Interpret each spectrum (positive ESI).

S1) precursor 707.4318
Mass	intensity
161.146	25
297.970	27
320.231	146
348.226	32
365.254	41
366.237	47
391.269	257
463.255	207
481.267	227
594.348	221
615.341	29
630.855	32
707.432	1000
Likely formula C33H60N6O9 ([M+Na]+, ion C33H60N6NaO9+). RT 4.5 min.

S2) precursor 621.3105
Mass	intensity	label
83.049	54	C5H7O+
91.903	47
143.086	44	C11H11+
147.117	78	C11H15+
159.081	111	C11H11O+
175.016	82	C6H8O4P+
213.164	81	C16H21+
215.143	157	C15H19O+
223.052	981	C11H12O3P+
241.062	142	C11H14O4P+
243.174	68	C17H23O+
244.998	44	C5H11O7P2+
271.206	357	C19H27O+
279.115	540	C15H20O3P+
297.127	62
335.178	231	C19H28O3P+
397.062	142	C17H19O7P2+
433.154	111	C19H31O7P2+
453.123	437	C21H27O7P2+
509.186	1000	C25H35O7P2+
565.249	221	C29H43O7P2+ (C4H8 lost)
621.312	494	C33H51O7P2+ (precursor)
Likely formula C33H50O7P2 ([M+H]+, ion C33H51O7P2+). Class: Benzene and substituted derivatives. RT 5.9 min.
Chance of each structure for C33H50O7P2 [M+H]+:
  CC(C)(C)c1ccc(OP2OCC3(CO2)COP(=O)(Oc2ccc(C(C)(C)C)cc2C(C)(C)C)OC3)c(C(C)(C)C)c1 (30%)
  CC(C)(C)c1ccc(OP2(=O)OCC3(CO2)COP(=O)(c2ccc(C(C)(C)C)cc2C(C)(C)C)OC3)c(C(C)(C)C)c1 (in silico) (4%)
  other (66%)

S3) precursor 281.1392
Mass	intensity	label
81.034	51	C5H5O+
83.049	100	C5H7O+
85.029	102	C4H5O2+
87.044	20
91.039	58	C3H7O3+
91.054	27
99.044	28
103.039	10
105.070	17
107.086	530	C8H11+
109.065	14
111.044	77	C6H7O2+
119.086	69	C9H11+
129.055	85	C6H9O3+
135.081	1000	C9H11O+
147.065	72	C6H11O4+
281.138	11	C15H21O5+ (precursor)
Composition C15H21O5+; not identified further. RT 4.8 min.
Chance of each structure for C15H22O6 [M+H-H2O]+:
  Cc1ccc(C2OC(CO)C(O)C(C(O)CO)O2)cc1C (9%)
  Cc1ccc(C2OCC(O)C(C(O)C(O)CO)O2)c(C)c1 (5%)
  other (86%)

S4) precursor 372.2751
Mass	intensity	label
79.055	28	C6H7+
81.070	58	C6H9+
83.086	27	C6H11+
88.040	130	C3H6NO2+
93.070	31	C7H9+
95.086	108	C7H11+
97.065	20	C6H9O+
106.050	1000	C3H8NO3+
107.085	22	C8H11+
109.102	84	C8H13+
120.066	39
121.101	31	C9H13+
123.117	20	C9H15+
133.101	32
135.117	31	C10H15+
147.117	21
149.133	37	C11H17+
161.133	36
175.149	21
181.149	19
336.255	31
354.264	235	C20H36NO4+ (H2O lost)
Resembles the [M+H]+ spectrum of FA 15:1 amide of serine (m/z 328.2482); the precursor differs by +C2H4O. (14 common, 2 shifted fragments) So [M+H]+ of C20H37NO5. The scaffold is a hypothesis. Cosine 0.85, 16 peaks. RT 4.5 min.

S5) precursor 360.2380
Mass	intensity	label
81.070	40
83.086	50	C6H11+
84.045	451	C4H6NO+
93.070	21
95.086	63	C7H11+
97.101	60	C7H13+
102.055	391	C4H8NO2+
106.050	24
107.085	37
111.117	28
120.066	59	C4H10NO3+
121.101	57	C9H13+
130.050	1000	C5H8NO3+
135.117	30
148.061	944	C5H10NO4+
163.076	25
177.164	65	C13H21+
195.175	47	C13H23O+
212.201	25
324.218	49	C18H30NO4+ (2 H2O lost)
342.228	169	C18H32NO5+ (H2O lost)
360.239	68	C18H34NO6+ (precursor)
Likely formula C18H33NO6 ([M+H]+, ion C18H34NO6+). Class: Carboxylic acids and derivatives. RT 4.5 min.
Chance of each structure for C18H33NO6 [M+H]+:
  3-hydroxytridecanoyl glutamic acid, CCCCCCCCCCC(O)CC(=O)NC(CCC(=O)O)C(=O)O (in silico) (12%)
  other (88%)

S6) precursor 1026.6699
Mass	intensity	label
84.045	120	C4H6NO+
86.097	962	C5H12N+
102.055	244	C4H8NO2+
185.165	100	C10H21N2O+
195.175	58	C13H23O+
199.181	354	C11H23N2O+
201.124	187	C9H17N2O3+
212.201	252	C13H26NO+
227.176	386	C12H23N2O2+
229.119	109
245.187	89	C12H25N2O3+
314.233	232
324.217	87
328.186	172
342.229	1000
441.271	310
455.312	587
459.280	55
554.358	60
568.396	452
667.461	127
685.449	297
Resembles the [M+H]+ spectrum of Surfactin A (CC(C)CCCCCCCC1CC(=O)NC(CCC(=O)O)C(=O)NC(CC(C)C)C(=O)NC(CC(C)C)C(=O)NC(C(C)C)C(=O)NC(CC(=O)O)C(=O)NC(CC(C)C)C(=O)NC(CC(C)C)C(=O)O1, m/z 1008.6591); the precursor differs by +H2O. (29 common, 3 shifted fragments) Ion formula C51H92N7O14+. Suggests water added: a hydrated form, or a less dehydrated ion of the same compound. The link is tentative. RT 5.4 min.

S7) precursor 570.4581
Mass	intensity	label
87.044	33
89.060	1000	C4H9O2+
107.070	25
133.086	767	C6H13O3+
175.096	24
177.112	208	C8H17O4+
199.068	26
221.139	32
227.201	90	C14H27O2+
242.830	22
283.175	47	C12H27O7+
311.295	30
315.718	23
327.202	39
371.228	373	C16H35O9+
Likely formula C29H60O9 ([M+NH4]+, ion C29H64NO9+). Class: Organooxygen compounds. RT 5.6 min.
Chance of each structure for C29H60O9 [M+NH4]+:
  CCCCCCCCCCCC(C)OCCOCCOCCOCCOCCOCCOCCOCCO (26%)
  CCCCCCCCCCCCCOCCOCCOCCOCCOCCOCCOCCOCCO (14%)
  CCCCCCCCCCC(CC)OCCOCCOCCOCCOCCOCCOCCOCCO (in silico) (4%)
  CCCCCCC(CCCCCC)OCCOCCOCCOCCOCCOCCOCCOCCO (in silico) (3%)
  other (53%)

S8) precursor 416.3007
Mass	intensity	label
81.070	52	C6H9+
84.045	381	C4H6NO+
97.101	65	C7H13+
102.055	368	C4H8NO2+
119.086	334	C9H11+
120.089	212
121.101	53	C9H13+
130.050	909	C5H8NO3+
148.061	1000	C5H10NO4+
380.279	64	C22H38NO4+ (2 H2O lost)
398.290	171	C22H40NO5+ (H2O lost)
Likely formula C22H41NO6 ([M+H]+, ion C22H42NO6+). Class: Carboxylic acids and derivatives. RT 5.3 min.
Chance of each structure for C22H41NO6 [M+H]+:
  CCCCCCCCCCCCCCC(O)CC(=O)NC(CCC(=O)O)C(=O)O (in silico) (19%)
  other (81%)

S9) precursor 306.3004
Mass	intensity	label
85.101	956	C6H13+
89.060	539
99.117	128	C7H15+
107.070	1000	C4H11O3+
113.133	86	C8H17+
127.148	53	C9H19+
167.993	29
170.896	28
289.274	343	C17H37O3+ (NH3 lost)
Likely formula C17H36O3 ([M+NH4]+, ion C17H40NO3+). Class: Organooxygen compounds. RT 5.5 min.
Chance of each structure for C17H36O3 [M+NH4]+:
  2-(2-tridecoxyethoxy)ethanol, CCCCCCCCCCCCCOCCOCCO (16%)
  2-[2-(11-methyldodecoxy)ethoxy]ethanol, CC(C)CCCCCCCCCCOCCOCCO (8%)
  CCC(C)CCCCCCCCCOCCOCCO (in silico) (3%)
  other (73%)

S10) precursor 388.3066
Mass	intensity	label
81.070	61	C6H9+
83.086	21
95.086	54	C7H11+
97.101	34
102.055	29
104.071	1000	C4H10NO2+
107.085	24
109.101	37
120.066	114	C4H10NO3+
121.101	38
133.101	24
149.133	26
161.133	25
231.211	30
249.221	38
267.232	24
306.280	26
324.290	54	C20H38NO2+ (CH2O2 + H2O lost)
326.269	37
352.248	34
352.286	140	C21H38NO3+ (2 H2O lost)
370.298	31
Likely formula C21H41NO5 ([M+H]+, ion C21H42NO5+). Class: Carboxylic acids and derivatives. RT 4.3 min.

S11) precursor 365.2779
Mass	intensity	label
95.086	21	C7H11+
126.053	356	C4H9NNaO2+
219.795	24
240.233	238	C15H30NO+
262.215	326	C15H29NNaO+
275.966	26
307.272	474	C17H36N2NaO+ (C2H2O2 lost)
365.278	1000	C19H38N2NaO3+ (precursor)
Lauramidopropyl betaine, CCCCCCCCCCCC(=O)NCCC[N+](C)(C)CC(=O)[O-] or a close isomer (C19H38N2O3, [M+Na]+). Class: Carboxylic acids and derivatives. RT 4.3 min.
Chance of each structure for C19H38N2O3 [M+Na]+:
  Lauramidopropyl betaine, CCCCCCCCCCCC(=O)NCCC[N+](C)(C)CC(=O)[O-] (94%)
  other (6%)

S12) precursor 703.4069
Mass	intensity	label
86.097	523	C5H12N+
104.053	239	C4H10NS+
172.116	304	C9H18NS+
185.165	73	C10H21N2O+
201.124	406	C9H17N2O3+
215.103	96
217.137	1000	C10H21N2OS+
229.118	160	C10H17N2O4+
245.132	598
245.186	80	C12H25N2O3+
285.200	86	C15H29N2OS+
328.187	197	C15H26N3O5+
342.202	68
344.201	108
413.222	74
459.226	225
649.667	61
703.402	296	C32H59N6O9S+ (precursor)
Likely formula C32H58N6O9S ([M+H]+, ion C32H59N6O9S+). RT 4.3 min.

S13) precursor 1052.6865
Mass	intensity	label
84.044	94	C4H6NO+
86.097	1000	C5H12N+
91.904	171
102.055	158	C4H8NO2+
197.128	67
199.180	290	C11H23N2O+
201.123	219	C9H17N2O3+
221.190	100
227.176	402	C12H23N2O2+
229.119	166
243.133	80
314.200	73
328.188	122
340.250	109
342.203	89
350.232	135
368.244	275
441.273	186
481.327	125
554.356	84
594.411	102
685.450	302
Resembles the [M+H]+ spectrum of Surfactin B (CC(C)CCCCCCCCC1CC(=O)NC(CCC(=O)O)C(=O)NC(CC(C)C)C(=O)NC(CC(C)C)C(=O)NC(C(C)C)C(=O)NC(CC(=O)O)C(=O)NC(CC(C)C)C(=O)NC(CC(C)C)C(=O)O1, m/z 1022.6748); the precursor differs by +CH2O. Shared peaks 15, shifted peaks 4. So [M+H]+ of C53H93N7O14. The formula is firmer than the structure. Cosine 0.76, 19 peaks. RT 5.4 min.

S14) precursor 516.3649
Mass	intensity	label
84.045	323	C4H6NO+
102.055	630	C4H8NO2+
111.956	36
115.087	1000	C5H11N2O+
116.071	633	C5H10NO2+
120.033	36
129.070	38
133.097	739	C5H13N2O2+
208.108	49	C10H14N3O2+
226.119	56	C10H16N3O3+
254.249	192	C16H32NO+
313.170	42
356.278	99
384.274	107	C21H38NO5+
516.364	363	C26H50N3O7+ (precursor)
Likely formula C26H49N3O7 ([M+H]+, ion C26H50N3O7+). RT 4.6 min.

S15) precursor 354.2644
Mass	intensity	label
79.055	40	C6H7+
81.070	82	C6H9+
83.086	55	C6H11+
86.096	31
88.040	169	C3H6NO2+
93.070	39	C7H9+
95.086	122	C7H11+
96.975	26
97.065	35	C6H9O+
106.050	1000	C3H8NO3+
107.086	43	C8H11+
109.101	85	C8H13+
121.101	44	C9H13+
143.152	32
161.132	74	C12H17+
170.037	27
231.211	54	C17H27+
300.177	26
336.253	33	C20H34NO3+ (H2O lost)
354.265	205	C20H36NO4+ (precursor)
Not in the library, but it fragments like FA 13:1 amide of serine offset by +54.0470 = +C4H6. (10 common, 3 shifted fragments) Likely C20H35NO4, observed as [M+H]+. The link is tentative. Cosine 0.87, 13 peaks. RT 4.5 min.

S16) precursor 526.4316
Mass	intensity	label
85.101	46	C6H13+
87.044	30
89.060	1000
91.906	56
133.086	837
167.941	34
177.112	167
207.970	36
208.935	36
214.977	37
221.138	38
227.201	143	C14H27O2+
283.175	52	C12H27O7+
300.172	36
327.202	499	C14H31O8+
Likely formula C27H56O8 ([M+NH4]+, ion C27H60NO8+). Class: Organooxygen compounds. RT 5.6 min.
Chance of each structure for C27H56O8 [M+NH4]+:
  CCCCCCCCCCCCCOCCOCCOCCOCCOCCOCCOCCO (19%)
  CCCCCCCCCCCC(C)OCCOCCOCCOCCOCCOCCOCCO (in silico) (10%)
  other (71%)

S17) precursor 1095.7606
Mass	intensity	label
84.044	272	C4H6NO+
86.097	1000	C5H12N+
102.055	185	C4H8NO2+
130.050	72	C5H8NO3+
183.114	97
185.164	87	C10H21N2O+
199.180	258	C11H23N2O+
201.124	257	C9H17N2O3+
227.175	282	C12H23N2O2+
229.119	219
328.188	134
342.203	185
366.265	238
384.272	229
395.266	70
441.269	115
479.348	145
497.361	130
548.682	61
685.450	414
690.531	60
709.503	74
Likely formula C56H99N7O13 ([M+NH4]+, ion C56H103N8O13+). Class: Peptidomimetics. RT 5.8 min.

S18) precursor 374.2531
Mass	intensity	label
81.070	19
83.086	37
84.045	448	C4H6NO+
93.070	18
95.086	50	C7H11+
97.065	19
97.101	39
102.055	360	C4H8NO2+
107.086	19
109.101	34
111.117	23
121.101	36
130.050	1000	C5H8NO3+
135.117	79	C10H15+
148.061	917	C5H10NO4+
191.180	42	C14H23+
209.190	41	C14H25O+
226.217	38
310.238	18
338.232	44	C19H32NO4+ (2 H2O lost)
356.243	172	C19H34NO5+ (H2O lost)
374.254	65	C19H36NO6+ (precursor)
Likely formula C19H35NO6 ([M+H]+, ion C19H36NO6+). Class: Carboxylic acids and derivatives. RT 4.8 min.
Chance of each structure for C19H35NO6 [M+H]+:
  3-hydroxytetradecanoyl glutamic acid, CCCCCCCCCCCC(O)CC(=O)NC(CCC(=O)O)C(=O)O (in silico) (12%)
  other (88%)

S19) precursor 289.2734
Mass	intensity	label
85.101	1000	C6H13+
89.060	261
99.117	82	C7H15+
107.070	366	C4H11O3+
171.138	146
216.041	40
251.982	36
Likely formula C17H36O3 ([M+H]+, ion C17H37O3+). Class: Organooxygen compounds. RT 5.5 min.
Chance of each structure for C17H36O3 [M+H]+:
  2-(2-tridecoxyethoxy)ethanol, CCCCCCCCCCCCCOCCOCCO (39%)
  2-[2-(11-methyldodecoxy)ethoxy]ethanol, CC(C)CCCCCCCCCCOCCOCCO (4%)
  CCC(C)CCCCCCCCCOCCOCCO (in silico) (3%)
  other (54%)

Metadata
Organism or sample type: Bacillus subtilis
Mass spectrometer: Q Exactive
Preparation in this study: Cells grown in LB, quenched in cold methanol, sonicated, dried, resuspended in 50% methanol with 1% formic acid. Q Exactive, C18 Kinetex column, water/acetonitrile with formic acid gradient, positive mode data-dependent MS/MS.
Title: Bacillus-Fungus interaction IV
Accession: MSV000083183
